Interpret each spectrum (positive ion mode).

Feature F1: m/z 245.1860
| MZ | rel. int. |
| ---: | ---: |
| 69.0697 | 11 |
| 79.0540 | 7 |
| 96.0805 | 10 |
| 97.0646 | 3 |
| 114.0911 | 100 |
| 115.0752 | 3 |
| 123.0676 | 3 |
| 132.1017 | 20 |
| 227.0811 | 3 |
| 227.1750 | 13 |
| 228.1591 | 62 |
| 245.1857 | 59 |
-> Fragment formulas: 228.1591 C12H22NO3+, 227.1750 C12H23N2O2+, 132.1017 C6H14NO2+, 114.0911 C6H12NO+, 96.0805 C6H10N+, 69.0697 C5H9+. Composition C12H25N2O3+; not identified further. Class: Fatty Acyls. Estimated probability 1.00. RT 123 s.

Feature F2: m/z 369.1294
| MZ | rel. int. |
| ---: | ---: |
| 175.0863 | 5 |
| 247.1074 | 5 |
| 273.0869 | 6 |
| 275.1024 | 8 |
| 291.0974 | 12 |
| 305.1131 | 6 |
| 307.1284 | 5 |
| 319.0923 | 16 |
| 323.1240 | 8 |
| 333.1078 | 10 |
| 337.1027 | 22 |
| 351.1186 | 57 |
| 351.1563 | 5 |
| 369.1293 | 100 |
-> Fragment formulas: 351.1186 C16H19N2O7+, 337.1027 C15H17N2O7+, 319.0923 C15H15N2O6+, 291.0974 C14H15N2O5+. C16H21N2O8+; most likely C16H20N2O8 as [M+H]+. No structure assigned. Estimated probability 0.84. RT 123 s.

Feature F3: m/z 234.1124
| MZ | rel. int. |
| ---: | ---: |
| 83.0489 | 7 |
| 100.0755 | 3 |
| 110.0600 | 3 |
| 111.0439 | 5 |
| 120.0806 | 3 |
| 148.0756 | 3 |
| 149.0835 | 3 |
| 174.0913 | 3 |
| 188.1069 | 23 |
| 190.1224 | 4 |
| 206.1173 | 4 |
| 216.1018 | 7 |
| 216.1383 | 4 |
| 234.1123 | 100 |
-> Fragments: 188.1069 C12H14NO+, 83.0489 C5H7O+. Composition C13H16NO3+; not identified further. Estimated probability 1.00. RT 124 s.

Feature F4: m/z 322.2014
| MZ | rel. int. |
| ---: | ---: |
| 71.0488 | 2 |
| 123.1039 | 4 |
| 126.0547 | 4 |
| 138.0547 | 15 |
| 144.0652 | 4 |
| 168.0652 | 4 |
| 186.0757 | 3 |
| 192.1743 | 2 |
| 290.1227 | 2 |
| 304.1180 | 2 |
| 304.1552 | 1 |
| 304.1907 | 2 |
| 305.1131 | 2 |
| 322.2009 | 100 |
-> Fragments: 168.0652 C8H10NO3+, 138.0547 C7H8NO2+, 126.0547 C6H8NO2+. Composition C18H28NO4+; not identified further. Estimated probability 0.99. RT 124 s.

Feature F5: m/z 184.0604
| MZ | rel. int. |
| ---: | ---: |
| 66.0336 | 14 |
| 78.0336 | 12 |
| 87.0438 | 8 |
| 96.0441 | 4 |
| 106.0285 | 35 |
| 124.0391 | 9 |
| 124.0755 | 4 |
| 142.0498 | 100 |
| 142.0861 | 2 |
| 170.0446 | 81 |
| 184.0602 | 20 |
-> C8H10NO4+; most likely C8H9NO4 as [M+H]+. No structure assigned. Estimated probability 0.98. RT 125 s.
Ranked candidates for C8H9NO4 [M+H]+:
- 16% methyl 5-(dihydroxymethyl)pyridine-2-carboxylate, COC(=O)c1ccc(C(O)O)cn1
- 84% not listed

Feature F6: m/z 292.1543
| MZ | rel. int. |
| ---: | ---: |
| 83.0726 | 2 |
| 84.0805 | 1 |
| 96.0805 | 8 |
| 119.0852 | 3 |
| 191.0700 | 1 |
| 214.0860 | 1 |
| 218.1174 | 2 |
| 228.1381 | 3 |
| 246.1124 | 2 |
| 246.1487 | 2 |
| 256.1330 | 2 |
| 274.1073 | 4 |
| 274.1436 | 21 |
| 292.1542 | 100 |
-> Fragment formulas: 274.1436 C16H20NO3+, 119.0852 C9H11+, 96.0805 C6H10N+. C16H22NO4+; most likely C16H21NO4 as [M+H]+. No structure assigned. Estimated probability 0.91. RT 126 s.
Ranked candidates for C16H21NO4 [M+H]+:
- 18% O=C1CC2CC3C(=O)C4(O)N5CCCC13C4(C2)C(O)CC5
- 12% O=C1C=C2C(O)(CCCN3CCC4=CCC(O)CC423)CO1
- 70% not listed

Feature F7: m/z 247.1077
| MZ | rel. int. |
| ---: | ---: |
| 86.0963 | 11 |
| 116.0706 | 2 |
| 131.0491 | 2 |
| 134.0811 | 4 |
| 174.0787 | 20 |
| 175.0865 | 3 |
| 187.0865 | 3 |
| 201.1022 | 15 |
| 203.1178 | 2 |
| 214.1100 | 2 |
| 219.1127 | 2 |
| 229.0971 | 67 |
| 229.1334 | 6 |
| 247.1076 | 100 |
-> Fragments: 229.0971 C13H13N2O2+, 201.1022 C12H13N2O+, 187.0865 C11H11N2O+. Composition C13H15N2O3+; not identified further. Estimated probability 1.00. RT 128 s.

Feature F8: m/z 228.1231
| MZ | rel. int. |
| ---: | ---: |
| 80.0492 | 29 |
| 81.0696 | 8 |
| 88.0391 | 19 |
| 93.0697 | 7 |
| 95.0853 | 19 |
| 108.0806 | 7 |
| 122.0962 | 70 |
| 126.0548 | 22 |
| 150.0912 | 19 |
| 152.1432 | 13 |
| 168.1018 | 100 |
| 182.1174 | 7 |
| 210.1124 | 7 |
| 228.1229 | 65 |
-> Fragment formulas: 168.1018 C9H14NO2+, 122.0962 C8H12N+. Level 3: related to the [M+H]+ ion of kainic acid, C=C(C)C1CNC(C(=O)O)C1CC(=O)O, with +CH2 (+14.0157 Da). That gives C11H17NO4 ([M+H]+). The scaffold is a hypothesis. RT 128 s.

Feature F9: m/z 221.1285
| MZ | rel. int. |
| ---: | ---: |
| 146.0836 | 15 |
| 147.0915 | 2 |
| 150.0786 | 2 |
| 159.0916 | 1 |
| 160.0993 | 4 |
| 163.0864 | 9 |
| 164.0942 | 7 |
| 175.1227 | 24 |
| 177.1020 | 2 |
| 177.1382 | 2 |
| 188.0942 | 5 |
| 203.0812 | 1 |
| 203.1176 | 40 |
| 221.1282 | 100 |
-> Composition C12H17N2O2+; not identified further. Estimated probability 1.00. RT 128 s.

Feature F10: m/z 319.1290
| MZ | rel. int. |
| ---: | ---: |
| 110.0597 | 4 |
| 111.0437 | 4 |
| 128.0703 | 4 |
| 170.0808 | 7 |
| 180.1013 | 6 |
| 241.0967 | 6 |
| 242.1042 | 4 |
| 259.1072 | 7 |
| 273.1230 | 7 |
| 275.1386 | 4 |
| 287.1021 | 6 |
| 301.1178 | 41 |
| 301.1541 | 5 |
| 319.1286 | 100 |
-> Main product ions: 301.1178 C16H17N2O4+, 273.1230 C15H17N2O3+, 259.1072 C14H15N2O3+, 170.0808 C8H12NO3+. Composition C16H19N2O5+; not identified further. Estimated probability 1.00. RT 128 s.

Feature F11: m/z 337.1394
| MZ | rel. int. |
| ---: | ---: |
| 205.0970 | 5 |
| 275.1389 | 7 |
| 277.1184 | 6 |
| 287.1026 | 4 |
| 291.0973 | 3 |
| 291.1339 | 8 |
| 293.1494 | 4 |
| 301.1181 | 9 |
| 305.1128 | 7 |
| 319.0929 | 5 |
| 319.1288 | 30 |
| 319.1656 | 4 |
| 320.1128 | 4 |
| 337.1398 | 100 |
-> Assigned ions: 319.1288 C16H19N2O5+, 305.1128 C15H17N2O5+, 301.1181 C16H17N2O4+, 291.1339 C15H19N2O4+, 277.1184 C14H17N2O4+, 275.1389 C15H19N2O3+. Tentative composition C16H21N2O6+. Estimated probability 0.85. RT 129 s.

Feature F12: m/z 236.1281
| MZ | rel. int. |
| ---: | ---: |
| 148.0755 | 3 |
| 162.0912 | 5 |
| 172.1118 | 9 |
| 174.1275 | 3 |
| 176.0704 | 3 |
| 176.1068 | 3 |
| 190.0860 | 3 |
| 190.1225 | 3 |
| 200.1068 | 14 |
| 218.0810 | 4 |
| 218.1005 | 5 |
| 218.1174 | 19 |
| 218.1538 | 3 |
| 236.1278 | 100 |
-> Fragment formulas: 218.1174 C13H16NO2+, 200.1068 C13H14NO+, 172.1118 C12H14N+. Composition C13H18NO3+; not identified further. Estimated probability 1.00. RT 129 s.

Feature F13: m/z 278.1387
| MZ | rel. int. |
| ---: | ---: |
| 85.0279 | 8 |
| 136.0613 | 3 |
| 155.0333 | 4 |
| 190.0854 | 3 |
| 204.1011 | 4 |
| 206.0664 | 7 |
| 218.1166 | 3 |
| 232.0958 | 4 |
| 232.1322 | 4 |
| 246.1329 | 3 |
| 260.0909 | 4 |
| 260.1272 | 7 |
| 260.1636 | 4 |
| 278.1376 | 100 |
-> Composition C15H20NO4+; not identified further. Estimated probability 0.99. RT 130 s.

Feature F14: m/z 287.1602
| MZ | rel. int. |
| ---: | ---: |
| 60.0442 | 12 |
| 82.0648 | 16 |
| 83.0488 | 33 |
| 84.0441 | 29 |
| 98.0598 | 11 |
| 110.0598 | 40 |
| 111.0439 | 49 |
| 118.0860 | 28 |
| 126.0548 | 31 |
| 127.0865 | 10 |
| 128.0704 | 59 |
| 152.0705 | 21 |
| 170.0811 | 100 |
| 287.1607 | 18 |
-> Fragment formulas: 170.0811 C8H12NO3+, 128.0704 C6H10NO2+. Composition C13H23N2O5+; not identified further. Estimated probability 0.98. RT 130 s.

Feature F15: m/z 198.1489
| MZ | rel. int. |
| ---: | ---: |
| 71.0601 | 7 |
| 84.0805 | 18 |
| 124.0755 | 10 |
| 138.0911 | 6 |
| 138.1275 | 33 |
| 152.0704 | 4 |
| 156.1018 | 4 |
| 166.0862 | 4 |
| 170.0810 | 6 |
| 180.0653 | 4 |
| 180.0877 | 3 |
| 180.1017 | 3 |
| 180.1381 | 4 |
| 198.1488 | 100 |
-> Fragments: 180.1381 C11H18NO+, 156.1018 C8H14NO2+, 138.1275 C9H16N+, 138.0911 C8H12NO+, 124.0755 C7H10NO+, 84.0805 C5H10N+. Composition C11H20NO2+; not identified further. Estimated probability 0.99. RT 131 s.

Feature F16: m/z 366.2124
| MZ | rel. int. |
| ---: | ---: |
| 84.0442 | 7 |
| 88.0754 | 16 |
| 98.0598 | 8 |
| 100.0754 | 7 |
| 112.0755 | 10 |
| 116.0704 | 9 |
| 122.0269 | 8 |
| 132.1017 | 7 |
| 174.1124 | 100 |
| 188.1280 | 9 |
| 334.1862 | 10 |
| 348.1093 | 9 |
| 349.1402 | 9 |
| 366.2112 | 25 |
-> Fragment formulas: 174.1124 C8H16NO3+, 88.0754 C4H10NO+. C16H32NO8+; most likely C16H31NO8 as [M+H]+. No structure assigned. Class: Organooxygen compounds. Estimated probability 0.96. RT 131 s.

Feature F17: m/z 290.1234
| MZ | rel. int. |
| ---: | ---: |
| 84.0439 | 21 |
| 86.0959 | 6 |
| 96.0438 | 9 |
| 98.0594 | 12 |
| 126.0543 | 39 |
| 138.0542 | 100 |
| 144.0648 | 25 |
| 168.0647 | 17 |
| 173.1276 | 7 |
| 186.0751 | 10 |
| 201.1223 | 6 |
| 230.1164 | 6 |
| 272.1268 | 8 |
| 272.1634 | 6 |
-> Assigned ions: 144.0648 C6H10NO3+, 138.0542 C7H8NO2+, 126.0543 C6H8NO2+. Composition C12H20NO7+; not identified further. Estimated probability 1.00. RT 132 s.
Ranked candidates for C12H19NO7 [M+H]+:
- 13% C=C(C)C(=O)OC1OC(CO)C(O)C(O)C1NC(C)=O
- 4% CC(=O)N(C(=O)C1CC1)C1C(O)OC(CO)C(O)C1O (in silico)
- 3% C=C(C)C(=O)OCC1OC(O)C(NC(C)=O)C(O)C1O
- 80% not listed

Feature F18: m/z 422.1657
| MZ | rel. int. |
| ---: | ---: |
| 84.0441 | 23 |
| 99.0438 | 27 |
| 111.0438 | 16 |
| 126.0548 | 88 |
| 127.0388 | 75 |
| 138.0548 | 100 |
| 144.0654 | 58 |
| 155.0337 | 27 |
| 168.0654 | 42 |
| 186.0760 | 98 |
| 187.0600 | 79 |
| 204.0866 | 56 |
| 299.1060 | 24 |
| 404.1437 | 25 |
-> Peaks explained: 186.0760 C8H12NO4+, 138.0548 C7H8NO2+, 126.0548 C6H8NO2+. Composition C17H28NO11+; not identified further. Class: Organooxygen compounds. Estimated probability 1.00. RT 132 s.

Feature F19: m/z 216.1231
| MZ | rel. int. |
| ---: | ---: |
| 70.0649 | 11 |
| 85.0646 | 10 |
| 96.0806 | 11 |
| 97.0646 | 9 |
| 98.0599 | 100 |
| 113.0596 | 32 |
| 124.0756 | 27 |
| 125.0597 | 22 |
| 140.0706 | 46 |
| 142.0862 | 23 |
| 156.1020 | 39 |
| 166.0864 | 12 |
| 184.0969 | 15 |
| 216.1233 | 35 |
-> Fragment formulas: 156.1020 C8H14NO2+, 140.0706 C7H10NO2+, 113.0596 C6H9O2+, 98.0599 C5H8NO+. Composition C10H18NO4+; not identified further. Estimated probability 1.00. RT 133 s.

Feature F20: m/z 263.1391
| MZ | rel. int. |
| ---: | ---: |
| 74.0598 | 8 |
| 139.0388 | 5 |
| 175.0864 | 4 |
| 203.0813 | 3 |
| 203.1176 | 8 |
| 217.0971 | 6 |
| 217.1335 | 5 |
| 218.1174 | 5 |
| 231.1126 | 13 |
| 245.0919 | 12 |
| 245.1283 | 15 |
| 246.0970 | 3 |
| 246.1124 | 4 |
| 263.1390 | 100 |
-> Fragments: 245.1283 C14H17N2O2+, 231.1126 C13H15N2O2+, 74.0598 C3H8NO+. Composition C14H19N2O3+; not identified further. Estimated probability 0.98. RT 133 s.

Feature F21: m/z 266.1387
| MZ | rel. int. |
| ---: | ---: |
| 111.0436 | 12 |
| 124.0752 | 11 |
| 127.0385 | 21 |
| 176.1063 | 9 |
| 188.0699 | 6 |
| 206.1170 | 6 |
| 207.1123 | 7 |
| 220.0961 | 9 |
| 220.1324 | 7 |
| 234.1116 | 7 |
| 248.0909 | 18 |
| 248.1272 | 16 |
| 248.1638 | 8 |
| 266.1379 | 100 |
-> Composition C14H20NO4+; not identified further. Estimated probability 0.99. RT 133 s.

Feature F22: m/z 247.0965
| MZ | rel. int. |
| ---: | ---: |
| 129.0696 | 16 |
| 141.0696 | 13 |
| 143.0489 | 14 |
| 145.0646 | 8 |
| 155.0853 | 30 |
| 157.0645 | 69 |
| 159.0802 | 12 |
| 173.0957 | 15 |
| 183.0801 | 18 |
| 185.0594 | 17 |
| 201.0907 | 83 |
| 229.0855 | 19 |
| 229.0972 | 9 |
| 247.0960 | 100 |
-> Assigned ions: 201.0907 C13H13O2+, 157.0645 C11H9O+. Composition C14H15O4+; not identified further. Estimated probability 1.00. RT 135 s.

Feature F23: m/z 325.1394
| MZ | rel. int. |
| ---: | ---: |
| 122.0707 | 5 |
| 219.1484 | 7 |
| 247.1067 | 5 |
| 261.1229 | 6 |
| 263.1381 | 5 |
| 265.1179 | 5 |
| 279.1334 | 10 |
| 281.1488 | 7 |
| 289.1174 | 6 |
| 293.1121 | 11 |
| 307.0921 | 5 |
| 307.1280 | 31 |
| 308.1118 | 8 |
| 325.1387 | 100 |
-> Fragment formulas: 308.1118 C15H18NO6+, 307.1280 C15H19N2O5+, 293.1121 C14H17N2O5+, 279.1334 C14H19N2O4+. C15H21N2O6+; most likely C15H20N2O6 as [M+H]+. No structure assigned. Estimated probability 0.85. RT 136 s.

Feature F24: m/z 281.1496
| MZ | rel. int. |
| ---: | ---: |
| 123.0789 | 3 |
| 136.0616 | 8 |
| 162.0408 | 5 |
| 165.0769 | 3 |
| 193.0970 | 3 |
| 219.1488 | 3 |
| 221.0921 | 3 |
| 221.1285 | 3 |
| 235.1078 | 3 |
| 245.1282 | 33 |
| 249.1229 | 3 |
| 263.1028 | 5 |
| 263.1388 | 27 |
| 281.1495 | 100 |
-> Assigned ions: 263.1388 C14H19N2O3+, 245.1282 C14H17N2O2+. Tentative composition C14H21N2O4+. Estimated probability 0.57. RT 136 s.

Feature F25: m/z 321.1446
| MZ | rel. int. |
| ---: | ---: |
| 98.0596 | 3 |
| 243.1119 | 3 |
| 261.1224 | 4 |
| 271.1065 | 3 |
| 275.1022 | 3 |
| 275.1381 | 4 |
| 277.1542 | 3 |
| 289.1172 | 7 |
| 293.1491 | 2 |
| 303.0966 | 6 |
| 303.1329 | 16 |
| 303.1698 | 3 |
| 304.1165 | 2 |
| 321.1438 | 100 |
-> Fragments: 303.1329 C16H19N2O4+, 289.1172 C15H17N2O4+. Composition C16H21N2O5+; not identified further. Estimated probability 0.99. RT 137 s.

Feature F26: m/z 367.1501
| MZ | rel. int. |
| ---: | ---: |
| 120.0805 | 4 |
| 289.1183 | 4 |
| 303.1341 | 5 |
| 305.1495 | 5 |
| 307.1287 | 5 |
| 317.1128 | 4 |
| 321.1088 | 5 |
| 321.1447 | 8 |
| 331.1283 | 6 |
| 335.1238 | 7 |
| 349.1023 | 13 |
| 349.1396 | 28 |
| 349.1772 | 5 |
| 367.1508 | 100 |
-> Assigned ions: 349.1396 C17H21N2O6+, 335.1238 C16H19N2O6+, 321.1447 C16H21N2O5+. Composition C17H23N2O7+; not identified further. Estimated probability 0.99. RT 137 s.

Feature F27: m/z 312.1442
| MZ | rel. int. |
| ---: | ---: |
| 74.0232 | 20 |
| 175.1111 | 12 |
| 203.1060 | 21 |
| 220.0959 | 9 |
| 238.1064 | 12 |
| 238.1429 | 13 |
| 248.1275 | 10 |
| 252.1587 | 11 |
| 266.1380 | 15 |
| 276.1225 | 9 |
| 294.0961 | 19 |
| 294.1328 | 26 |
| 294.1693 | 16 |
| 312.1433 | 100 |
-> Fragment formulas: 294.1328 C15H20NO5+, 203.1060 C13H15O2+. C15H22NO6+; most likely C15H21NO6 as [M+H]+. No structure assigned. Estimated probability 0.92. RT 138 s.
Ranked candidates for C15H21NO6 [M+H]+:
- 28% Domoic acid, CC(=CC=CC(C)C(=O)O)C1CNC(C(=O)O)C1CC(=O)O
- 72% not listed

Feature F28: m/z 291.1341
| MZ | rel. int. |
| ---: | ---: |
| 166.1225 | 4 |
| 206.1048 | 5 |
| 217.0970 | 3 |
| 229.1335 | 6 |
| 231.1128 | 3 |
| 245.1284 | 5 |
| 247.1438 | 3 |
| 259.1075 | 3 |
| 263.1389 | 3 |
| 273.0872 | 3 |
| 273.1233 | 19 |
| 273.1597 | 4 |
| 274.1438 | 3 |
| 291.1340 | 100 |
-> Fragments: 273.1233 C15H17N2O3+, 259.1075 C14H15N2O3+, 247.1438 C14H19N2O2+, 245.1284 C14H17N2O2+, 229.1335 C14H17N2O+, 166.1225 C10H16NO+. Composition C15H19N2O4+; not identified further. Estimated probability 0.99. RT 139 s.

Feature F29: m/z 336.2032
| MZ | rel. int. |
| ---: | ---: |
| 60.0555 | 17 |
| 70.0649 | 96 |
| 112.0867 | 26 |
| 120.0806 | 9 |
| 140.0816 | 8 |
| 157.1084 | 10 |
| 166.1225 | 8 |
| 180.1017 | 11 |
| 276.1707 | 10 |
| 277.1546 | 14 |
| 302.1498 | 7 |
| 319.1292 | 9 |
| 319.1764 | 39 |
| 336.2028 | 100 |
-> Main product ions: 319.1764 C16H23N4O3+, 112.0867 C5H10N3+, 70.0649 C4H8N+. C16H26N5O3+; most likely C16H25N5O3 as [M+H]+. No structure assigned. Class: Carboxylic acids and derivatives. Estimated probability 1.00. RT 139 s.

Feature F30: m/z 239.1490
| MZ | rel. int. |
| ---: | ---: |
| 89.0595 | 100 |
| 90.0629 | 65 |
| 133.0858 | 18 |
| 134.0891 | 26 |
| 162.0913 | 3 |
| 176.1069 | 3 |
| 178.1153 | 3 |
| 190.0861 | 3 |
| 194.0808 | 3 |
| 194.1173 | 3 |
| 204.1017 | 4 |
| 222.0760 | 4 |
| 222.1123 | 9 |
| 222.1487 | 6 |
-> Fragment formulas: 133.0858 C6H13O3+, 89.0595 C4H9O2+. C10H23O6+; most likely C10H22O6 as [M+H]+. No structure assigned. Estimated probability 0.91. RT 139 s.
Ranked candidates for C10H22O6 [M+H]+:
- 27% pentaethylene glycol, OCCOCCOCCOCCOCCO
- 73% not listed

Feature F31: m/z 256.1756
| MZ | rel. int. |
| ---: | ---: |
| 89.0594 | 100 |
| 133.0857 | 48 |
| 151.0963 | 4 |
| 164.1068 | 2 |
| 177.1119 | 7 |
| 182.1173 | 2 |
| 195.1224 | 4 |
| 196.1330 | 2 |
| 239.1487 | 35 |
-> Fragment formulas: 239.1487 C10H23O6+, 133.0857 C6H13O3+, 89.0594 C4H9O2+. Best structure, with high confidence: pentaethylene glycol, OCCOCCOCCOCCOCCO (C10H22O6, [M+NH4]+). Estimated probability 0.91. RT 139 s.
Ranked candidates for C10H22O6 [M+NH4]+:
- 91% pentaethylene glycol, OCCOCCOCCOCCOCCO
- 9% not listed

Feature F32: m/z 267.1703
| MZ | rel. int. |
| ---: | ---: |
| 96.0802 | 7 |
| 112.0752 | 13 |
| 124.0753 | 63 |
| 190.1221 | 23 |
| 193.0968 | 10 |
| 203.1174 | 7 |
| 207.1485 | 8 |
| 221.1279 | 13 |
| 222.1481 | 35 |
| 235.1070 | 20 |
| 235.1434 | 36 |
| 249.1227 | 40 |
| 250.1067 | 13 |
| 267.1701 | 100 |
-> Peaks explained: 235.1434 C13H19N2O2+, 222.1481 C13H20NO2+, 221.1279 C12H17N2O2+, 190.1221 C12H16NO+, 124.0753 C7H10NO+, 112.0752 C6H10NO+. Composition C14H23N2O3+; not identified further. Estimated probability 0.97. RT 140 s.

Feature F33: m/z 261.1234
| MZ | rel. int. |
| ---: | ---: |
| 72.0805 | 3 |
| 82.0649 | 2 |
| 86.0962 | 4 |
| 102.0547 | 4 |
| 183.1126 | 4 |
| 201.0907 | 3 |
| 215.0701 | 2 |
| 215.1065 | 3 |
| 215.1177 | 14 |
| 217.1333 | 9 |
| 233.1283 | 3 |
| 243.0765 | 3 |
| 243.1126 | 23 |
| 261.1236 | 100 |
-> Assigned ions: 243.1126 C14H15N2O2+, 215.1177 C13H15N2O+. Composition C14H17N2O3+; not identified further. Estimated probability 1.00. RT 141 s.

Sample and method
Instrument: Orbitrap Fusion Lumos
Method: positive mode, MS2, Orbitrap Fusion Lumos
Material: marine dissolved organic matter
Project: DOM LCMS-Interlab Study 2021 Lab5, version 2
